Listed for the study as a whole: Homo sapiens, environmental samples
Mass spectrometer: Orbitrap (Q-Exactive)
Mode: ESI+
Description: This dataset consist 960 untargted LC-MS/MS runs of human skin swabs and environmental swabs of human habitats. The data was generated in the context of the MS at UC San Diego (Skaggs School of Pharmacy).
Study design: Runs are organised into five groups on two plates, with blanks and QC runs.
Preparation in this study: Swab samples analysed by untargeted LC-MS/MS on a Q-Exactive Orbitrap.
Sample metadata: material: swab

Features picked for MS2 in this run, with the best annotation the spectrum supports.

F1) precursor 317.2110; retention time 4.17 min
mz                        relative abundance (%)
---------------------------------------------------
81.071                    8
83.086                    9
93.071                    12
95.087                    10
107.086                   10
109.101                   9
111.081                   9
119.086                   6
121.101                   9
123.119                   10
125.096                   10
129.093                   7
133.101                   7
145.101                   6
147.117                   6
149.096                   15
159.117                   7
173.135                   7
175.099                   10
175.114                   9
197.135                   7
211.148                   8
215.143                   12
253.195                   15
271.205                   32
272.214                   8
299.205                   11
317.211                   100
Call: Composition C20H29O3+; not identified further.
Peak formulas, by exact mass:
317.211 C20H29O3+ precursor
272.214 C19H28O+•
271.205 C19H27O+ loss of CH2O2
253.195 C19H25+ loss of CH2O2 + H2O
215.143 C15H19O+
211.148 C16H19+
159.117 C12H15+
149.096 C10H13O+
147.117 C11H15+
145.101 C11H13+
125.096 C8H13O+
121.101 C9H13+
119.086 C9H11+
111.081 C7H11O+
109.101 C8H13+
107.086 C8H11+
83.086 C6H11+

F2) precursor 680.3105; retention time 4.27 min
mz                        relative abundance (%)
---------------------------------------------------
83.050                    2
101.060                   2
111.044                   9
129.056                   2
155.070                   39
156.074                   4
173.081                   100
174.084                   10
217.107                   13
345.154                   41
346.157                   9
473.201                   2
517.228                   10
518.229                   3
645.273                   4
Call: Likely formula C30H46O16 ([M+NH4]+, ion C30H50NO16+). Class: Carboxylic acids and derivatives.
Chance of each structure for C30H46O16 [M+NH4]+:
O=C(O)CCCCC(=O)OCCOC(=O)CCCCC(=O)OCCOC(=O)CCCCC(=O)OCCOC(=O)CCCCC(=O)O (in silico): 19%
something else: 81%
Peak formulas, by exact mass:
517.228 C24H37O12+
345.154 C16H25O8+
217.107 C10H17O5+
173.081 C8H13O4+
155.070 C8H11O3+
111.044 C6H7O2+

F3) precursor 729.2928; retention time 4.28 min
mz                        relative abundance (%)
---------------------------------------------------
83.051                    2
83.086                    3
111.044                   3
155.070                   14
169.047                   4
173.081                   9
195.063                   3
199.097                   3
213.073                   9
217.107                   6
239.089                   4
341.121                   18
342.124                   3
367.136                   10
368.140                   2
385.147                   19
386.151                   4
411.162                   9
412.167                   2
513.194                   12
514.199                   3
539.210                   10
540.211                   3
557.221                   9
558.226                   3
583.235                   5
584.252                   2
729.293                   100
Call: Likely formula C32H50O17 ([M+Na]+, ion C32H50NaO17+). Class: Carboxylic acids and derivatives.
Peak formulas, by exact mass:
729.293 C32H50NaO17+ precursor
583.235 C26H40NaO13+
557.221 C24H38NaO13+
539.210 C24H36NaO12+
513.194 C22H34NaO12+
411.162 C18H28NaO9+
385.147 C16H26NaO9+
367.136 C16H24NaO8+
341.121 C14H22NaO8+
239.089 C10H16NaO5+
217.107 C10H17O5+
213.073 C8H14NaO5+
199.097 C10H15O4+
195.063 C8H12NaO4+
173.081 C8H13O4+
169.047 C6H10NaO4+
155.070 C8H11O3+
111.044 C6H7O2+
83.086 C6H11+

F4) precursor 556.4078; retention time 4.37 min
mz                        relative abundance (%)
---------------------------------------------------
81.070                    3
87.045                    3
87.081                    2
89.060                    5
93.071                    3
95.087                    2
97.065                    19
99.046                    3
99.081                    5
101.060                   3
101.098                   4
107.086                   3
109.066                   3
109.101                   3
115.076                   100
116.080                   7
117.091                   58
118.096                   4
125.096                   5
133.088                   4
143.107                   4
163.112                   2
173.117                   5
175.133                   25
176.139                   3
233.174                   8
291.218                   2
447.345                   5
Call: Likely formula C27H54O10 ([M+NH4]+, ion C27H58NO10+).
Peak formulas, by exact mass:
233.174 C12H25O4+
175.133 C9H19O3+
173.117 C9H17O3+
125.096 C8H13O+
117.091 C6H13O2+
115.076 C6H11O2+
99.081 C6H11O+
97.065 C6H9O+
89.060 C4H9O2+

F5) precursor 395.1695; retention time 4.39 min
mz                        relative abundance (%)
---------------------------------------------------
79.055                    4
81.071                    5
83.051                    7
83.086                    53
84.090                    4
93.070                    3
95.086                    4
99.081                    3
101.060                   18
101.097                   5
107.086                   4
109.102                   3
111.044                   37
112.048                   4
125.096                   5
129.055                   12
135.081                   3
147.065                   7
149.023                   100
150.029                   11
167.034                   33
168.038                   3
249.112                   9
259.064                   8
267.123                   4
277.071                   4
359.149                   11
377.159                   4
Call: Likely formula C20H26O8 ([M+H]+, ion C20H27O8+).
Peak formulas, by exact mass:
377.159 C20H25O7+ loss of H2O
359.149 C20H23O6+ loss of 2 H2O
267.123 C14H19O5+
249.112 C14H17O4+
167.034 C8H7O4+
149.023 C8H5O3+
147.065 C6H11O4+
129.055 C6H9O3+
125.096 C8H13O+
111.044 C6H7O2+
107.086 C8H11+
101.097 C6H13O+
101.060 C5H9O2+
83.086 C6H11+
81.071 C6H9+
79.055 C6H7+
